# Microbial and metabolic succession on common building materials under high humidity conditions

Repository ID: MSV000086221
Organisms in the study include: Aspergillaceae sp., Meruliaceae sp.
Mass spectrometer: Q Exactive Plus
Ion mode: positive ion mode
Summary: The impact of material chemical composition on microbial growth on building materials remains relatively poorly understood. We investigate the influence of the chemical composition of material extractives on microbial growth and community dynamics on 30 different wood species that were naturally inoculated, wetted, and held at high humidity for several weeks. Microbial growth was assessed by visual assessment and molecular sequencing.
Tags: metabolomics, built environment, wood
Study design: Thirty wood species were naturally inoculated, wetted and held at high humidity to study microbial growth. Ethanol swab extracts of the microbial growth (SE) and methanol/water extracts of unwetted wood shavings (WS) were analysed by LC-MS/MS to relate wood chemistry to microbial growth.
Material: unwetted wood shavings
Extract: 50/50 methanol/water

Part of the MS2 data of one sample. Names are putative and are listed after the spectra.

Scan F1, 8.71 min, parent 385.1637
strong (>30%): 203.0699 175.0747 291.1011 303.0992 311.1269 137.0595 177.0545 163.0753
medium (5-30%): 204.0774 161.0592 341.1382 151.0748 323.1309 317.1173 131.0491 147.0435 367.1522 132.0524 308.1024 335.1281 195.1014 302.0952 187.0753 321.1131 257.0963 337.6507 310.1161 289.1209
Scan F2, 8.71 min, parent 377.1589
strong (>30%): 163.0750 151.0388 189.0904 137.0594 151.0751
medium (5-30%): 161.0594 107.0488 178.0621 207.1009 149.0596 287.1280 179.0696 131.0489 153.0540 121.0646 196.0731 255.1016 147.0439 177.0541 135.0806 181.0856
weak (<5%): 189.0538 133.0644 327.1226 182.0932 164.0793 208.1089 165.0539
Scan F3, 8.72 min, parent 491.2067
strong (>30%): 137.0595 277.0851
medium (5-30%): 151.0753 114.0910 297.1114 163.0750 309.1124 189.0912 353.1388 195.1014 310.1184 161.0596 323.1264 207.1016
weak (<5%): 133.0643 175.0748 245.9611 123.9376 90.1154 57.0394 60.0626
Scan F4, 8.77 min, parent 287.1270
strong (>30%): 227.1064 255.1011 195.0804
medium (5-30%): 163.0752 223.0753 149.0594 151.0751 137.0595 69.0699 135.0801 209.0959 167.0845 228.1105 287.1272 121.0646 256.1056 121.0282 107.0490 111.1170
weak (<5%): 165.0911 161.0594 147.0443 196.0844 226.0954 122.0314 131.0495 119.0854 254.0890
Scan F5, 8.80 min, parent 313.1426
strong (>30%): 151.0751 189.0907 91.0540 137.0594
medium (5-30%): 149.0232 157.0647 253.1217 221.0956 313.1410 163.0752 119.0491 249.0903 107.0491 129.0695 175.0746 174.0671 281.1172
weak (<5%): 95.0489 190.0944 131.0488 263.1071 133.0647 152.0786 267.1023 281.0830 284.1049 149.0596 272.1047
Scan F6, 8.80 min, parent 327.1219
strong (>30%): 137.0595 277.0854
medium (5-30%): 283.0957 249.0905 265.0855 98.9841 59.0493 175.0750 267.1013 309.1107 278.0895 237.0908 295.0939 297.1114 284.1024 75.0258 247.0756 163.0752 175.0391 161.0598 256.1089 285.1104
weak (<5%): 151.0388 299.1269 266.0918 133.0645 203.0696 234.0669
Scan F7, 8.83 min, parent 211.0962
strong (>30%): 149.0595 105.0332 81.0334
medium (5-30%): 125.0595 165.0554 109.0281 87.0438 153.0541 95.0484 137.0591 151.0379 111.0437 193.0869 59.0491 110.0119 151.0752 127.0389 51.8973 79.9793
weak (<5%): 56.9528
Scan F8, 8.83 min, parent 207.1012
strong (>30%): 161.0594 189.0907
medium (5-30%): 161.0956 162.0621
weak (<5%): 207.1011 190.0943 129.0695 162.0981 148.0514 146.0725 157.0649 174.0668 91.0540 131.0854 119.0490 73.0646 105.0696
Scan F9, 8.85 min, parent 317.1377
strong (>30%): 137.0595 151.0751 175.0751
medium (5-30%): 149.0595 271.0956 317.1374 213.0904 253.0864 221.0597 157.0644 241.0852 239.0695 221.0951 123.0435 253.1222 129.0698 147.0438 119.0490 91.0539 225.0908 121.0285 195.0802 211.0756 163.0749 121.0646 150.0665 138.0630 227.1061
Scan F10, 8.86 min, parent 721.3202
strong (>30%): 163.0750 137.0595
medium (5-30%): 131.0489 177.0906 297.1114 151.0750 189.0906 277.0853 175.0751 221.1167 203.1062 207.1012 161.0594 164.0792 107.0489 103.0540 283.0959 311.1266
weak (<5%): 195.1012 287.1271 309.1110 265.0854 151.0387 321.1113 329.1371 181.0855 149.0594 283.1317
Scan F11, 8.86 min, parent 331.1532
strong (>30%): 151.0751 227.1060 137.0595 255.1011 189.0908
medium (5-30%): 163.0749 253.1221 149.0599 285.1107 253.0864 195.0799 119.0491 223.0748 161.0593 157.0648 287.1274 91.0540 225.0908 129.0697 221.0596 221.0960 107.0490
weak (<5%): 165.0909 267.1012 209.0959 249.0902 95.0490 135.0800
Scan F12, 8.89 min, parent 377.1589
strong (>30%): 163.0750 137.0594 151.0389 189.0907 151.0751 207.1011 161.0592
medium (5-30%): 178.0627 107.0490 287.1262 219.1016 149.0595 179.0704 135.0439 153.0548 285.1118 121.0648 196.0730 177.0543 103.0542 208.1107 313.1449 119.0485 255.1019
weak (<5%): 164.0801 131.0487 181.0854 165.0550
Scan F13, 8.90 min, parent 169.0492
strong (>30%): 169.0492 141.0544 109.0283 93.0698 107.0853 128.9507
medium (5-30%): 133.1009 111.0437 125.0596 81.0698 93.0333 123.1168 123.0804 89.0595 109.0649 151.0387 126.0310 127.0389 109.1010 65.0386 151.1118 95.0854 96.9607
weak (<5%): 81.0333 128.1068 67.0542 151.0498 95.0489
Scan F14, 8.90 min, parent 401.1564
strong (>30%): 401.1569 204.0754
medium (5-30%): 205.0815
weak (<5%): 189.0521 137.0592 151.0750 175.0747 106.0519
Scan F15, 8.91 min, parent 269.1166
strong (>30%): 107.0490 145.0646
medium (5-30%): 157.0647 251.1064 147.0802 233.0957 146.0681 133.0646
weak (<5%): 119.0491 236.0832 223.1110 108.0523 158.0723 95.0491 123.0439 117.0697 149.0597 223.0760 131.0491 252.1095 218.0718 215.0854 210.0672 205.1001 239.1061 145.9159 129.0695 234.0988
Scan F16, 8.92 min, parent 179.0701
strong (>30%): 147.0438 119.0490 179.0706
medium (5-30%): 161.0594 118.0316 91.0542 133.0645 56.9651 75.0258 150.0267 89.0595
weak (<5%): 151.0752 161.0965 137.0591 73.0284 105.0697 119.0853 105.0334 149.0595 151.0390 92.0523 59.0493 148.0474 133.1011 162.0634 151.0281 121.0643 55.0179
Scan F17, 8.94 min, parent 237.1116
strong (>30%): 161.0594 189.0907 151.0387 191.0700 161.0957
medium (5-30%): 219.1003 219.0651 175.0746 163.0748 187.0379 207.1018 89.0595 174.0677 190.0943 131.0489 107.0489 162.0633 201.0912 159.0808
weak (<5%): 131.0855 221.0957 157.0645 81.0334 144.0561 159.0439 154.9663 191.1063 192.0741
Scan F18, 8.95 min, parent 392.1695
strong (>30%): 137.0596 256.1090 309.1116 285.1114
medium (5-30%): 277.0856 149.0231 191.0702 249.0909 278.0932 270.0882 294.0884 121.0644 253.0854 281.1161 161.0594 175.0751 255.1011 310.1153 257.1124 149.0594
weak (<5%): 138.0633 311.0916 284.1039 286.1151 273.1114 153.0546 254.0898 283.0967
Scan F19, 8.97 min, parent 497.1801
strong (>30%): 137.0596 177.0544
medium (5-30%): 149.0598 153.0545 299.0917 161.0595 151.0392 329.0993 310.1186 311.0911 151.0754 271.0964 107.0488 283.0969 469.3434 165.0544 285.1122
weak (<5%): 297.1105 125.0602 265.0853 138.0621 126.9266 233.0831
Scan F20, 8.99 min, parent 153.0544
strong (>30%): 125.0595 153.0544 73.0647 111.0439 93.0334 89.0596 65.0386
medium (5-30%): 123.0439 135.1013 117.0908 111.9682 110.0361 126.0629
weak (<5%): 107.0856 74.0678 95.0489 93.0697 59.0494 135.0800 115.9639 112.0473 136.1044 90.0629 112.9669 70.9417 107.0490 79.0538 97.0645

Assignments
F1 (385.1637): Best ion formula, uncertain: C22H25O6+.
F2 (377.1589): Composition C20H25O7+; not identified further.
F3 (491.2067): Composition C29H31O7+; not identified further.
F4 (287.1270): Composition C17H19O4+; not identified further. Class: Stilbenes.
F5 (313.1426): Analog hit: 1-(4-hydroxy-3-methoxyphenyl)-6-methoxy-2,3-dimethyl-3,4-dihydro-1H-naphthalene-2,7-diol | COc1cc(C2c3cc(O)c(OC)cc3CC(C)C2(C)O)ccc1O | [M+H-H2O]+ | delta -14.0157 | -CH2. Ion formula C19H21O4+. Treat the relationship as a lead only.
F6 (327.1219): Composition C19H19O5+; not identified further.
F7 (211.0962): C11H15O4+; most likely C11H14O4 as [M+H]+. No structure assigned.
Chance of each structure for C11H14O4 [M+H]+: 0.32 2-(2-Hydroxyethoxy)ethyl benzoate, O=C(OCCOCCO)c1ccccc1 | 0.04 2-methoxy-4-(2-methyl-1,3-dioxolan-2-yl)phenol, COc1cc(C2(C)OCCO2)ccc1O | 0.03 4-(oxan-2-yloxy)benzene-1,2-diol, Oc1ccc(OC2CCCCO2)cc1O | 0.61 not listed
F8 (207.1012): Composition C12H15O3+; not identified further. Class: Benzofurans.
F9 (317.1377): Fragments: 271.0956 C16H15O4+, 213.0904 C14H13O2+, 175.0751 C11H11O2+, 151.0751 C9H11O2+, 149.0595 C9H9O2+, 137.0595 C8H9O2+. Composition C18H21O5+; not identified further.
F10 (721.3202): Composition C40H49O12+; not identified further.
Chance of each structure: 0.12 Dihydrodehydrodiconiferyl alcohol, COc1cc(C2Oc3c(OC)cc(CCCO)cc3C2CO)ccc1O as [2M+H]+ | 0.08 COc1cc(CC(CO)C(COCC2C(c3ccc(O)c(OC)c3)OC(c3ccc(O)c(OC)c3)C2CO)Cc2ccc(O)c(OC)c2)ccc1O as [M+H]+ | 0.80 not listed
F11 (331.1532): C19H23O5+; most likely C19H22O5 as [M+H]+. No structure assigned.
F12 (377.1589): Composition C20H25O7+; not identified further.
F13 (169.0492): Composition C8H9O4+; not identified further.
F14 (401.1564): Peaks explained: 189.0521 C9H10NaO3+, 137.0592 C8H9O2+. C20H26NaO7+; most likely C20H26O7 as [M+Na]+. No structure assigned.
Chance of each structure for C20H26O7 [M+Na]+: 0.48 4,7,9,9'-Tetrahydroxy-3,3'-dimethoxy-8-O-4'-neolignan, COc1cc(C(O)C(CO)Oc2ccc(CCCO)cc2OC)ccc1O | 0.52 not listed
F15 (269.1166): Composition C17H17O3+; not identified further.
F16 (179.0701): Composition C10H11O3+; not identified further. Class: Cinnamic acids and derivatives. Possibly formed in the source.
F17 (237.1116): Peaks explained: 191.0700 C11H11O3+, 189.0907 C12H13O2+, 161.0594 C10H9O2+, 151.0387 C8H7O3+. C13H17O4+; most likely C13H16O4 as [M+H]+. No structure assigned.
Chance of each structure for C13H16O4 [M+H]+: 0.26 COc1cc(C2OCC3COCC32)ccc1O | 0.06 COc1cc(C23COCC2COC3)ccc1O | 0.68 not listed
F18 (392.1695): C20H26NO7+; most likely C20H22O7 as [M+NH4]+. No structure assigned.
F19 (497.1801): Composition C27H29O9+; not identified further.
F20 (153.0544): Composition C8H9O3+; not identified further. Possibly formed in the source.
